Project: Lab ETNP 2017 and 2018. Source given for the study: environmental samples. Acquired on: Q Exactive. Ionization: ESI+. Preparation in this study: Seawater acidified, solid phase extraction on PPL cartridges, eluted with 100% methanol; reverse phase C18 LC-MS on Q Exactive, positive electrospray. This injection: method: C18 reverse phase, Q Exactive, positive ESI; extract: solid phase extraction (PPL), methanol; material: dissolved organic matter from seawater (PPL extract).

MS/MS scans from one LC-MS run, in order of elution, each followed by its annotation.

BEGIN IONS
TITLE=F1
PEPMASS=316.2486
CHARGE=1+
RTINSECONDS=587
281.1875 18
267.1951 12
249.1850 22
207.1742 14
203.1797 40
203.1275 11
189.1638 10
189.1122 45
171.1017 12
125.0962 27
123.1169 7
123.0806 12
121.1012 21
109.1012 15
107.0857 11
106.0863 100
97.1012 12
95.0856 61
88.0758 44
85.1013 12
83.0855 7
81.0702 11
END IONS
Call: Ion formula C17H34NO4+; adduct and structure open.
Peak assignments: 267.1951 C16H27O3+ (loss of CH7NO); 249.1850 C16H25O2+ (loss of CH9NO2); 207.1742 C14H23O+ (loss of C3H11NO3); 203.1797 C15H23+ (loss of C2H11NO4); 203.1275 C10H19O4+ (loss of C7H15N); 189.1638 C14H21+ (loss of C3H13NO4); 189.1122 C9H17O4+ (loss of C8H17N); 171.1017 C9H15O3+ (loss of C8H19NO); 125.0962 C8H13O+ (loss of C9H21NO3); 123.1169 C9H15+ (loss of C8H19NO4); 123.0806 C8H11O+ (loss of C9H23NO3); 121.1012 C9H13+ (loss of C8H21NO4); 109.1012 C8H13+; 107.0857 C8H11+; 97.1012 C7H13+; 95.0856 C7H11+; 85.1013 C6H13+; 83.0855 C6H11+; 81.0702 C6H9+

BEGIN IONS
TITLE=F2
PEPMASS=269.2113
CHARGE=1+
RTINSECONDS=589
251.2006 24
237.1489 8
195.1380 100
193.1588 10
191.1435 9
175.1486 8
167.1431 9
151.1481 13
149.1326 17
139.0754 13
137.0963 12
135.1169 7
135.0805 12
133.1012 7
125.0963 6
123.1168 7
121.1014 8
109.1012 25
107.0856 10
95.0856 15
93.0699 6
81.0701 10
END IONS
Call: Ion formula C16H29O3+; adduct and structure open.
Peak assignments: 251.2006 C16H27O2+ (loss of H2O); 195.1380 C12H19O2+ (loss of C4H10O); 193.1588 C13H21O+ (loss of C3H8O2); 191.1435 C13H19O+ (loss of C3H10O2); 175.1486 C13H19+ (loss of C3H10O3); 167.1431 C11H19O+ (loss of C5H10O2); 151.1481 C11H19+ (loss of C5H10O3); 149.1326 C11H17+ (loss of C5H12O3); 139.0754 C8H11O2+ (loss of C8H18O); 137.0963 C9H13O+ (loss of C7H16O2); 135.1169 C10H15+ (loss of C6H14O3); 135.0805 C9H11O+ (loss of C7H18O2); 133.1012 C10H13+ (loss of C6H16O3); 125.0963 C8H13O+ (loss of C8H16O2); 123.1168 C9H15+ (loss of C7H14O3); 121.1014 C9H13+ (loss of C7H16O3); 109.1012 C8H13+ (loss of C8H16O3); 107.0856 C8H11+ (loss of C8H18O3); 95.0856 C7H11+ (loss of C9H18O3); 93.0699 C7H9+ (loss of C9H20O3); 81.0701 C6H9+ (loss of C10H20O3)

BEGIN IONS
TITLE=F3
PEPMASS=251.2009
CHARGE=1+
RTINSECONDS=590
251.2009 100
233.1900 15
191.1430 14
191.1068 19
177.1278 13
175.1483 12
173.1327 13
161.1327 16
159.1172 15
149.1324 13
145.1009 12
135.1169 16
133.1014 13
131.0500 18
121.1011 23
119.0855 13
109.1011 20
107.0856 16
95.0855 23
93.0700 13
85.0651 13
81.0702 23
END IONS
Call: Ion formula C16H27O2+; adduct and structure open.
Peak assignments: 251.2009 precursor; 233.1900 C16H25O+ (loss of H2O); 191.1430 C13H19O+ (loss of C3H8O); 177.1278 C12H17O+ (loss of C4H10O); 175.1483 C13H19+ (loss of C3H8O2); 173.1327 C13H17+ (loss of C3H10O2); 161.1327 C12H17+ (loss of C4H10O2); 149.1324 C11H17+ (loss of C5H10O2); 135.1169 C10H15+ (loss of C6H12O2); 133.1014 C10H13+ (loss of C6H14O2); 121.1011 C9H13+ (loss of C7H14O2); 119.0855 C9H11+ (loss of C7H16O2); 109.1011 C8H13+ (loss of C8H14O2); 107.0856 C8H11+ (loss of C8H16O2); 95.0855 C7H11+ (loss of C9H16O2); 93.0700 C7H9+ (loss of C9H18O2); 85.0651 C5H9O+ (loss of C11H18O); 81.0702 C6H9+ (loss of C10H18O2)

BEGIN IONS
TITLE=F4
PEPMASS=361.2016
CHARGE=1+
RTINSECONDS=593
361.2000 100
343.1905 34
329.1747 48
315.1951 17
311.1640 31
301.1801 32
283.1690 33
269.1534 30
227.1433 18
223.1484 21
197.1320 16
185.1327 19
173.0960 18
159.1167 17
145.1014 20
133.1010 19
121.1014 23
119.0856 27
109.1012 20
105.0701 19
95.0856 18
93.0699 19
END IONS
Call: Ion formula C21H29O5+; adduct and structure open.
Peak assignments: 361.2000 precursor; 343.1905 C21H27O4+ (loss of H2O); 329.1747 C20H25O4+ (loss of CH4O); 315.1951 C20H27O3+ (loss of CH2O2); 311.1640 C20H23O3+ (loss of CH6O2); 301.1801 C19H25O3+ (loss of C2H4O2); 283.1690 C19H23O2+ (loss of C2H6O3); 269.1534 C18H21O2+ (loss of C3H8O3); 227.1433 C16H19O+ (loss of C5H10O4); 223.1484 C17H19+ (loss of C4H10O5); 197.1320 C15H17+ (loss of C6H12O5); 185.1327 C14H17+ (loss of C7H12O5); 173.0960 C12H13O+ (loss of C9H16O4); 159.1167 C12H15+; 145.1014 C11H13+; 133.1010 C10H13+; 121.1014 C9H13+; 119.0856 C9H11+; 109.1012 C8H13+; 105.0701 C8H9+; 95.0856 C7H11+; 93.0699 C7H9+

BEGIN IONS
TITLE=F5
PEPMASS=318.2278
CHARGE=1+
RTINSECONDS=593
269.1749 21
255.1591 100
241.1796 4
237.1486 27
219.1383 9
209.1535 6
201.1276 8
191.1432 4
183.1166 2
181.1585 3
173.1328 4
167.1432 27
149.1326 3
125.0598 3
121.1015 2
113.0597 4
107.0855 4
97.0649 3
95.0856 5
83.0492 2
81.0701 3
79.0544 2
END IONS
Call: Likely formula C16H28O5 ([M+NH4]+, ion C16H32NO5+).
Peak assignments: 269.1749 C15H25O4+ (loss of CH7NO); 255.1591 C14H23O4+ (loss of C2H9NO); 237.1486 C14H21O3+ (loss of C2H11NO2); 219.1383 C14H19O2+ (loss of C2H13NO3); 209.1535 C13H21O2+ (loss of C3H11NO3); 201.1276 C14H17O+ (loss of C2H15NO4); 191.1432 C13H19O+ (loss of C3H13NO4); 173.1328 C13H17+ (loss of C3H15NO5); 167.1432 C11H19O+ (loss of C5H13NO4); 107.0855 C8H11+; 95.0856 C7H11+
Ranked candidates for C16H28O5 [M+NH4]+: dimethyl 3-oxotetradecanedioate, COC(=O)CCCCCCCCCCC(=O)CC(=O)OC (33%); other (67%)

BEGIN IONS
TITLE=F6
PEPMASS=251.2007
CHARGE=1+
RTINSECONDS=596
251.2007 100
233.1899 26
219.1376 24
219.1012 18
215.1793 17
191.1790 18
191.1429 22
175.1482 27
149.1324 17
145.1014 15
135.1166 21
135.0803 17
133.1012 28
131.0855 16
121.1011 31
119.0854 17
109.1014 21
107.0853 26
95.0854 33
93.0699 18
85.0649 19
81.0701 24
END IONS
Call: Ion formula C16H27O2+; adduct and structure open.
Peak assignments: 251.2007 precursor; 233.1899 C16H25O+ (loss of H2O); 215.1793 C16H23+ (loss of 2 H2O); 191.1790 C14H23+ (loss of C2H4O2); 191.1429 C13H19O+ (loss of C3H8O); 175.1482 C13H19+ (loss of C3H8O2); 149.1324 C11H17+ (loss of C5H10O2); 135.1166 C10H15+ (loss of C6H12O2); 135.0803 C9H11O+ (loss of C7H16O); 133.1012 C10H13+ (loss of C6H14O2); 131.0855 C10H11+ (loss of C6H16O2); 121.1011 C9H13+ (loss of C7H14O2); 119.0854 C9H11+ (loss of C7H16O2); 109.1014 C8H13+ (loss of C8H14O2); 107.0853 C8H11+ (loss of C8H16O2); 95.0854 C7H11+ (loss of C9H16O2); 93.0699 C7H9+ (loss of C9H18O2); 85.0649 C5H9O+ (loss of C11H18O); 81.0701 C6H9+ (loss of C10H18O2)

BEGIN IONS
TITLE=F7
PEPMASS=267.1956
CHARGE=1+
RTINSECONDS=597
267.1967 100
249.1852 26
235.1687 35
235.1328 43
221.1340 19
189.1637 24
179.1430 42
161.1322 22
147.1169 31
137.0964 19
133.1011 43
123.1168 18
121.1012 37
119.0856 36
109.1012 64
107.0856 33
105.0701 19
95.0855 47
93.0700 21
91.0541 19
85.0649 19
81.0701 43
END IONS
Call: Ion formula C16H27O3+; adduct and structure open.
Peak assignments: 267.1967 precursor; 249.1852 C16H25O2+ (loss of H2O); 235.1687 C15H23O2+ (loss of CH4O); 189.1637 C14H21+ (loss of C2H6O3); 179.1430 C12H19O+ (loss of C4H8O2); 161.1322 C12H17+ (loss of C4H10O3); 147.1169 C11H15+ (loss of C5H12O3); 137.0964 C9H13O+ (loss of C7H14O2); 133.1011 C10H13+ (loss of C6H14O3); 123.1168 C9H15+ (loss of C7H12O3); 121.1012 C9H13+ (loss of C7H14O3); 119.0856 C9H11+ (loss of C7H16O3); 109.1012 C8H13+ (loss of C8H14O3); 107.0856 C8H11+ (loss of C8H16O3); 105.0701 C8H9+ (loss of C8H18O3); 95.0855 C7H11+ (loss of C9H16O3); 93.0700 C7H9+ (loss of C9H18O3); 91.0541 C7H7+ (loss of C9H20O3); 85.0649 C5H9O+ (loss of C11H18O2); 81.0701 C6H9+ (loss of C10H18O3)
Ranked candidates for C16H26O3 [M+H]+: COC(=O)C=C(C)CCC=C(C)CCC1OC1(C)C (16%); methyl (6E,10E)-7,11-dimethyl-3-oxotrideca-6,10-dienoate, CCC(C)=CCCC(C)=CCCC(=O)CC(=O)OC (3%); other (81%)

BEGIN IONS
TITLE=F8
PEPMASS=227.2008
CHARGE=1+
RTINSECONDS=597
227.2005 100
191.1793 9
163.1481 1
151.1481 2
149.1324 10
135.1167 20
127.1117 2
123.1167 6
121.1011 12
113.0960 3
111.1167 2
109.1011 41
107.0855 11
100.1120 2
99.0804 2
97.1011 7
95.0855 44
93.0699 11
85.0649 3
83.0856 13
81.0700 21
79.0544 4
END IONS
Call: Likely formula C14H26O2 ([M+H]+, ion C14H27O2+).
Peak assignments: 227.2005 precursor; 191.1793 C14H23+ (loss of 2 H2O); 151.1481 C11H19+ (loss of C3H8O2); 149.1324 C11H17+ (loss of C3H10O2); 127.1117 C8H15O+ (loss of C6H12O); 123.1167 C9H15+ (loss of C5H12O2); 121.1011 C9H13+ (loss of C5H14O2); 113.0960 C7H13O+ (loss of C7H14O); 109.1011 C8H13+ (loss of C6H14O2); 107.0855 C8H11+ (loss of C6H16O2); 99.0804 C6H11O+ (loss of C8H16O); 97.1011 C7H13+ (loss of C7H14O2); 95.0855 C7H11+ (loss of C7H16O2); 93.0699 C7H9+ (loss of C7H18O2); 85.0649 C5H9O+ (loss of C9H18O); 83.0856 C6H11+ (loss of C8H16O2); 81.0700 C6H9+ (loss of C8H18O2); 79.0544 C6H7+ (loss of C8H20O2)
Ranked candidates for C14H26O2 [M+H]+: 14-hydroxytetradec-9-en-2-one, CC(=O)CCCCCCC=CCCCCO (26%); other (74%)

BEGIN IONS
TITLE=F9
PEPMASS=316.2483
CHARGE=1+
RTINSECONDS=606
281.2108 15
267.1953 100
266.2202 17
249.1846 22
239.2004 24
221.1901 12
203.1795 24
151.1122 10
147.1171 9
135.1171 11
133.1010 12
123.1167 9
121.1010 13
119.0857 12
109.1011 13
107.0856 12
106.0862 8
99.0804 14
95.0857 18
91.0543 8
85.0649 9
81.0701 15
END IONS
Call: Likely formula C17H30O4 ([M+NH4]+, ion C17H34NO4+).
Peak assignments: 281.2108 C17H29O3+ (loss of H2O + NH3); 267.1953 C16H27O3+ (loss of CH7NO); 249.1846 C16H25O2+ (loss of CH9NO2); 239.2004 C15H27O2+ (loss of C2H7NO2); 221.1901 C15H25O+ (loss of C2H9NO3); 203.1795 C15H23+ (loss of C2H11NO4); 151.1122 C10H15O+ (loss of C7H19NO3); 147.1171 C11H15+ (loss of C6H19NO4); 135.1171 C10H15+ (loss of C7H19NO4); 133.1010 C10H13+ (loss of C7H21NO4); 123.1167 C9H15+ (loss of C8H19NO4); 121.1010 C9H13+ (loss of C8H21NO4); 119.0857 C9H11+ (loss of C8H23NO4); 109.1011 C8H13+; 107.0856 C8H11+; 99.0804 C6H11O+; 95.0857 C7H11+; 91.0543 C7H7+; 85.0649 C5H9O+; 81.0701 C6H9+

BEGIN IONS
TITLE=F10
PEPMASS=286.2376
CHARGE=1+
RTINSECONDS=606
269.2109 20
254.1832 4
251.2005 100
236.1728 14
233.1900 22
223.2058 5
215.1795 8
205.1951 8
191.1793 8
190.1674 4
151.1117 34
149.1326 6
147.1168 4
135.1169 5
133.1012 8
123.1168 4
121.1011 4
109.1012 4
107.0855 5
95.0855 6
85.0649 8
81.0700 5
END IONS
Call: Likely formula C16H28O3 ([M+NH4]+, ion C16H32NO3+).
Peak assignments: 269.2109 C16H29O3+ (loss of NH3); 251.2005 C16H27O2+ (loss of H2O + NH3); 233.1900 C16H25O+ (loss of 2 H2O + NH3); 223.2058 C15H27O+ (loss of CH5NO2); 215.1795 C16H23+ (loss of H9NO3); 205.1951 C15H25+ (loss of CH7NO3); 191.1793 C14H23+ (loss of C2H9NO3); 151.1117 C10H15O+ (loss of C6H17NO2); 149.1326 C11H17+ (loss of C5H15NO3); 147.1168 C11H15+ (loss of C5H17NO3); 135.1169 C10H15+ (loss of C6H17NO3); 133.1012 C10H13+ (loss of C6H19NO3); 107.0855 C8H11+ (loss of C8H21NO3); 95.0855 C7H11+ (loss of C9H21NO3); 85.0649 C5H9O+; 81.0700 C6H9+

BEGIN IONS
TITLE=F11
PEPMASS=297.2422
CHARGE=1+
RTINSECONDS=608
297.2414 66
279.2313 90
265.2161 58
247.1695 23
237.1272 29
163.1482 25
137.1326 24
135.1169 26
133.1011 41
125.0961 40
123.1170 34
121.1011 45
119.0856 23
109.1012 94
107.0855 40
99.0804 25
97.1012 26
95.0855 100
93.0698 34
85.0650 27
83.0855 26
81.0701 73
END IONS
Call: Ion formula C18H33O3+; adduct and structure open.
Peak assignments: 297.2414 precursor; 279.2313 C18H31O2+ (loss of H2O); 265.2161 C17H29O2+ (loss of CH4O); 163.1482 C12H19+ (loss of C6H14O3); 137.1326 C10H17+ (loss of C8H16O3); 135.1169 C10H15+ (loss of C8H18O3); 133.1011 C10H13+ (loss of C8H20O3); 125.0961 C8H13O+ (loss of C10H20O2); 123.1170 C9H15+ (loss of C9H18O3); 121.1011 C9H13+ (loss of C9H20O3); 119.0856 C9H11+ (loss of C9H22O3); 109.1012 C8H13+ (loss of C10H20O3); 107.0855 C8H11+ (loss of C10H22O3); 99.0804 C6H11O+ (loss of C12H22O2); 97.1012 C7H13+; 95.0855 C7H11+; 93.0698 C7H9+; 85.0650 C5H9O+; 83.0855 C6H11+; 81.0701 C6H9+

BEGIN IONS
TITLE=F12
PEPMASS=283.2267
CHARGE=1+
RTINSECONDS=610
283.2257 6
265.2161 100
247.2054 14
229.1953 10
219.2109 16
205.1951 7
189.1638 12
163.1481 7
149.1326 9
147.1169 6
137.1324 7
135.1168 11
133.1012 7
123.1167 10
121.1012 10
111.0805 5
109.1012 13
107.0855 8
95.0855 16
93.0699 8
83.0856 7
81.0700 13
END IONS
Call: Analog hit: FA 18:2;O | [M+H]+ | delta -14.0157 | -CH2. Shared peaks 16, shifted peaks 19. That gives C17H30O3 ([M+H]+). Suggests one CH2 fewer (demethylated form or lower homolog). The scaffold is a hypothesis.
Peak assignments: 283.2257 precursor; 265.2161 C17H29O2+ (loss of H2O); 247.2054 C17H27O+ (loss of 2 H2O); 229.1953 C17H25+ (loss of 3 H2O); 219.2109 C16H27+ (loss of CH2O2 + H2O); 163.1481 C12H19+ (loss of C5H12O3); 149.1326 C11H17+ (loss of C6H14O3); 147.1169 C11H15+ (loss of C6H16O3); 137.1324 C10H17+ (loss of C7H14O3); 135.1168 C10H15+ (loss of C7H16O3); 133.1012 C10H13+ (loss of C7H18O3); 123.1167 C9H15+ (loss of C8H16O3); 121.1012 C9H13+ (loss of C8H18O3); 111.0805 C7H11O+ (loss of C10H20O2); 109.1012 C8H13+ (loss of C9H18O3); 107.0855 C8H11+ (loss of C9H20O3); 95.0855 C7H11+ (loss of C10H20O3); 93.0699 C7H9+ (loss of C10H22O3); 83.0856 C6H11+; 81.0700 C6H9+
